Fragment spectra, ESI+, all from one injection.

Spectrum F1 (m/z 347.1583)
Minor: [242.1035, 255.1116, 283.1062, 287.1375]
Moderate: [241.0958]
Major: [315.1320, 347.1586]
The ion is C18H23N2O5+. Estimated probability 1.00. Retention time: 214 s.
Annotated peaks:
347.1586 precursor
315.1320 C17H19N2O4+ (loss of CH4O)
283.1062 C16H15N2O3+ (loss of C2H8O2)
241.0958 C14H13N2O2+ (loss of C4H10O3)

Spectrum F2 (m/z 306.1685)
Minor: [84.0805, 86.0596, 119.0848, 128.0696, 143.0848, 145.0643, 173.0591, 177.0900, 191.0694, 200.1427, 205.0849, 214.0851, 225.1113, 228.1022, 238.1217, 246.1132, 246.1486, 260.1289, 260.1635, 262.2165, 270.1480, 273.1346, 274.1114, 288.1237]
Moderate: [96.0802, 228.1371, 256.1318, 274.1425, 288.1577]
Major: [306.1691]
C17H24NO4+; most likely C17H23NO4 as [M+H]+. No structure assigned. Estimated probability 0.90. Retention time: 215 s.
Annotated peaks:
306.1691 precursor
288.1577 C17H22NO3+ (loss of H2O)
274.1425 C16H20NO3+ (loss of CH4O)
260.1635 C16H22NO2+ (loss of CH2O2)
256.1318 C16H18NO2+ (loss of CH6O2)
238.1217 C16H16NO+ (loss of CH8O3)
228.1371 C15H18NO+ (loss of C2H6O3)
225.1113 C12H17O4+ (loss of C5H7N)
205.0849 C12H13O3+ (loss of C5H11NO)
191.0694 C11H11O3+ (loss of C6H13NO)
177.0900 C11H13O2+ (loss of C6H11NO2)
173.0591 C11H9O2+ (loss of C6H15NO2)
143.0848 C11H11+ (loss of C6H13NO4)
128.0696 C6H10NO2+ (loss of C11H14O2)
119.0848 C9H11+ (loss of C8H13NO4)
96.0802 C6H10N+
Possible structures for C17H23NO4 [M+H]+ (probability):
COC1CC=C2CCN3CCCC4(O)COC(=O)C=C4C23C1 (0.10)
COC1CC=C2CCN3CCCC4(CO)OC(=O)C=C4C23C1 (0.06)
CCC1=CC2CC3(OC(=O)C=C13)C1CCC(C(OC)OC)N21 (0.04)
COC(=O)CCC1CC2=CC(=O)OC23CC1N1CCCCC13 (in silico) (0.03)
not listed (0.77)

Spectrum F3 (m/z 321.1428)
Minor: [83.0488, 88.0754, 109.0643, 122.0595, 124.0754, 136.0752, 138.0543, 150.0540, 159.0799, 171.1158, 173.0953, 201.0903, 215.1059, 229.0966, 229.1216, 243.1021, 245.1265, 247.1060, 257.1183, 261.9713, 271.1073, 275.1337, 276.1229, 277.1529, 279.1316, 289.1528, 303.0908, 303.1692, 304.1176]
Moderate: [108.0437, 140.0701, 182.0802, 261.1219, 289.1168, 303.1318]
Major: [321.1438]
The ion is C16H21N2O5+. Estimated probability 0.99. Retention time: 216 s.
Annotated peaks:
321.1438 precursor
303.1318 C16H19N2O4+ (loss of H2O)
289.1168 C15H17N2O4+ (loss of CH4O)
279.1316 C14H19N2O4+ (loss of C2H2O)
277.1529 C15H21N2O3+ (loss of CO2)
261.1219 C14H17N2O3+ (loss of C2H4O2)
247.1060 C13H15N2O3+ (loss of C3H6O2)
245.1265 C14H17N2O2+ (loss of C2H4O3)
229.1216 C15H17O2+ (loss of CH4N2O3)
229.0966 C13H13N2O2+ (loss of C3H8O3)
215.1059 C14H15O2+ (loss of C2H6N2O3)
201.0903 C13H13O2+ (loss of C3H8N2O3)
182.0802 C9H12NO3+ (loss of C7H9NO2)
173.0953 C12H13O+ (loss of C4H8N2O4)
171.1158 C13H15+ (loss of C3H6N2O5)
159.0799 C11H11O+ (loss of C5H10N2O4)
150.0540 C8H8NO2+ (loss of C8H13NO3)
140.0701 C7H10NO2+ (loss of C9H11NO3)
138.0543 C7H8NO2+ (loss of C9H13NO3)
136.0752 C8H10NO+ (loss of C8H11NO4)
124.0754 C7H10NO+ (loss of C9H11NO4)
122.0595 C7H8NO+ (loss of C9H13NO4)
109.0643 C7H9O+
108.0437 C6H6NO+
88.0754 C4H10NO+
83.0488 C5H7O+

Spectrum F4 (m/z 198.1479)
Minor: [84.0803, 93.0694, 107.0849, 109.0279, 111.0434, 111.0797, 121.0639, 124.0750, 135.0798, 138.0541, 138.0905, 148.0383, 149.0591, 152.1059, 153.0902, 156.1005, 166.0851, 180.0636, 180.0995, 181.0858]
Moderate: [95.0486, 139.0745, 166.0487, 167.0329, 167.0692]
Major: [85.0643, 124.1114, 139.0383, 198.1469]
The ion is C11H20NO2+. Estimated probability 0.98. Retention time: 216 s.
Annotated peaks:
198.1469 precursor
139.0745 C8H11O2+ (loss of C3H9N)
124.1114 C8H14N+ (loss of C3H6O2)
111.0434 C6H7O2+ (loss of C5H13N)
95.0486 C6H7O+ (loss of C5H13NO)
85.0643 C5H9O+ (loss of C6H11NO)

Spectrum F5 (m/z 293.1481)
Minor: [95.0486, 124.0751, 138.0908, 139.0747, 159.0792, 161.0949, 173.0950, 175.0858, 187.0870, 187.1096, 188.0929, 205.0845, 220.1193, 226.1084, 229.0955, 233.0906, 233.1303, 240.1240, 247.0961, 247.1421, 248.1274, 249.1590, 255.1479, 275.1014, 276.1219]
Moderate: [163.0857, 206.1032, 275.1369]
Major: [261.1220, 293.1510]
Not annotated. Retention time: 216 s.

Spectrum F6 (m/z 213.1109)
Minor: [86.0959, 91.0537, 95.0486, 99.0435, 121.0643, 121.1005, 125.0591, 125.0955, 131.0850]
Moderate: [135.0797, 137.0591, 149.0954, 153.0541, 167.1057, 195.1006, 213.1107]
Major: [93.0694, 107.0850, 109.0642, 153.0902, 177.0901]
The ion is C11H17O4+. Estimated probability 1.00. Retention time: 217 s.
Annotated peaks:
213.1107 precursor
195.1006 C11H15O3+ (loss of H2O)
177.0901 C11H13O2+ (loss of 2 H2O)
167.1057 C10H15O2+ (loss of CH2O2)
153.0902 C9H13O2+ (loss of C2H4O2)
153.0541 C8H9O3+ (loss of C3H8O)
149.0954 C10H13O+ (loss of CH2O2 + H2O)
137.0591 C8H9O2+ (loss of C3H8O2)
135.0797 C9H11O+ (loss of C2H6O3)
125.0955 C8H13O+ (loss of C3H4O3)
109.0642 C7H9O+ (loss of C4H8O3)
107.0850 C8H11+ (loss of C3H6O4)
95.0486 C6H7O+ (loss of C5H10O3)
93.0694 C7H9+ (loss of C4H8O4)

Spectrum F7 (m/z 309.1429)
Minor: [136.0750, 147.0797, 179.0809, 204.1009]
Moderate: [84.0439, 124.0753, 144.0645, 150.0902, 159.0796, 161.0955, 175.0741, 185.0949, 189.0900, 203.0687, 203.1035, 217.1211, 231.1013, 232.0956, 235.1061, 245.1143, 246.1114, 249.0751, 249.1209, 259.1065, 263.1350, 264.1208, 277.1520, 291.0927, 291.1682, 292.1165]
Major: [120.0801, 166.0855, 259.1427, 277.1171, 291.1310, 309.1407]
No confident match or formula. Retention time: 217 s.

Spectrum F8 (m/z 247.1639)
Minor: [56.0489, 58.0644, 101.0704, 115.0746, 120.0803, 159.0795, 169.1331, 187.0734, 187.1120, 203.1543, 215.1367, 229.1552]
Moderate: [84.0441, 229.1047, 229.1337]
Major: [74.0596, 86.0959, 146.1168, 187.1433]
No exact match. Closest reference: Thr-Ile, CCC(C)C(NC(=O)C(N)C(C)O)C(=O)O ([M+H]+ 233.1496), shifted by +14.0157 (+CH2). That gives C11H22N2O4 ([M+H]+). The scaffold is a hypothesis. Retention time: 218 s.
Annotated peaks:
187.1433 C9H19N2O2+ (loss of C2H4O2)
169.1331 C9H17N2O+ (loss of C2H6O3)
146.1168 C7H16NO2+ (loss of C4H7NO2)
120.0803 C8H10N+ (loss of C3H13NO4)
101.0704 C4H9N2O+ (loss of C7H14O3)
86.0959 C5H12N+ (loss of C6H11NO4)
84.0441 C4H6NO+ (loss of C7H17NO3)
74.0596 C3H8NO+ (loss of C8H15NO3)
58.0644 C3H8N+ (loss of C8H15NO4)
56.0489 C3H6N+ (loss of C8H17NO4)

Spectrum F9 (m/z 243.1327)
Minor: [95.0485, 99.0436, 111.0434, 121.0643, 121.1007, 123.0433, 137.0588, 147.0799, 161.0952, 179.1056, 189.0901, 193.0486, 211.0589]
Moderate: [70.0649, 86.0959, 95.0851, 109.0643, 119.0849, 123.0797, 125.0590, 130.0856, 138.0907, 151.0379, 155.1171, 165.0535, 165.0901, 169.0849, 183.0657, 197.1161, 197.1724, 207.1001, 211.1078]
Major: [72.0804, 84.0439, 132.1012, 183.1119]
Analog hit: Pyroglutamylvaline | CC(C)C(NC(=O)C1CCC(=O)N1)C(=O)O | [M+H]+ | delta +14.0157 | +CH2. Likely C11H18N2O4, observed as [M+H]+. The link is tentative. Retention time: 218 s.
Annotated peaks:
183.1119 C9H15N2O2+ (loss of C2H4O2)
155.1171 C8H15N2O+ (loss of C3H4O3)
138.0907 C8H12NO+ (loss of C3H7NO3)
132.1012 C6H14NO2+ (loss of C5H5NO2)
130.0856 C6H12NO2+ (loss of C5H7NO2)
119.0849 C9H11+ (loss of C2H8N2O4)
86.0959 C5H12N+ (loss of C6H7NO4)
84.0439 C4H6NO+ (loss of C7H13NO3)
72.0804 C4H10N+ (loss of C7H9NO4)
70.0649 C4H8N+ (loss of C7H11NO4)

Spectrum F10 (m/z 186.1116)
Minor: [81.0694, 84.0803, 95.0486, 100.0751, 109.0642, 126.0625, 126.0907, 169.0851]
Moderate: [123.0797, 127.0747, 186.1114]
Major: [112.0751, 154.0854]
The ion is C9H16NO3+. Estimated probability 1.00. Retention time: 218 s.
Annotated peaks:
186.1114 precursor
154.0854 C8H12NO2+ (loss of CH4O)
127.0747 C7H11O2+ (loss of C2H5NO)
123.0797 C8H11O+ (loss of CH5NO2)
112.0751 C6H10NO+ (loss of C3H6O2)
95.0486 C6H7O+ (loss of C3H9NO2)

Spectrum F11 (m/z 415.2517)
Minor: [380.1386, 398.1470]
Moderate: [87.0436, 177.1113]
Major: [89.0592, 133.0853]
Formula C18H38O10, ion [M+H]+. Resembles Nonaethylene glycol (OCCOCCOCCOCCOCCOCCOCCOCCOCCO) but not peak for peak; possibly an isomer. Retention time: 219 s.
Annotated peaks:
177.1113 C8H17O4+
133.0853 C6H13O3+
89.0592 C4H9O2+
87.0436 C4H7O2+

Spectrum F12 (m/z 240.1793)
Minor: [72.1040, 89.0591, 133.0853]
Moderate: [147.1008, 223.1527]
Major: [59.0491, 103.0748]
[M+NH4]+ of C10H22O5: Tetraglyme, COCCOCCOCCOCCOC. Estimated probability 0.99. Retention time: 219 s.
Annotated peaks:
223.1527 C10H23O5+ (loss of NH3)
147.1008 C7H15O3+ (*CCOCCOCCOC)
103.0748 C5H11O2+ (*CCOCCOC)
59.0491 C3H7O+ (loss of C7H19NO4)
Possible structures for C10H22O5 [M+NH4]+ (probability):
Tetraglyme, COCCOCCOCCOCCOC (0.99)
not listed (0.01)

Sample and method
Source given for the study: environmental samples
Preparation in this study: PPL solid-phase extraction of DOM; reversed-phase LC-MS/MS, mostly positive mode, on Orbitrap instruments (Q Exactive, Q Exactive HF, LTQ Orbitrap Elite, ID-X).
This injection: material: algae extract 5% in marine DOM; extract: PPL solid-phase extraction; method: laboratory 30
Dataset: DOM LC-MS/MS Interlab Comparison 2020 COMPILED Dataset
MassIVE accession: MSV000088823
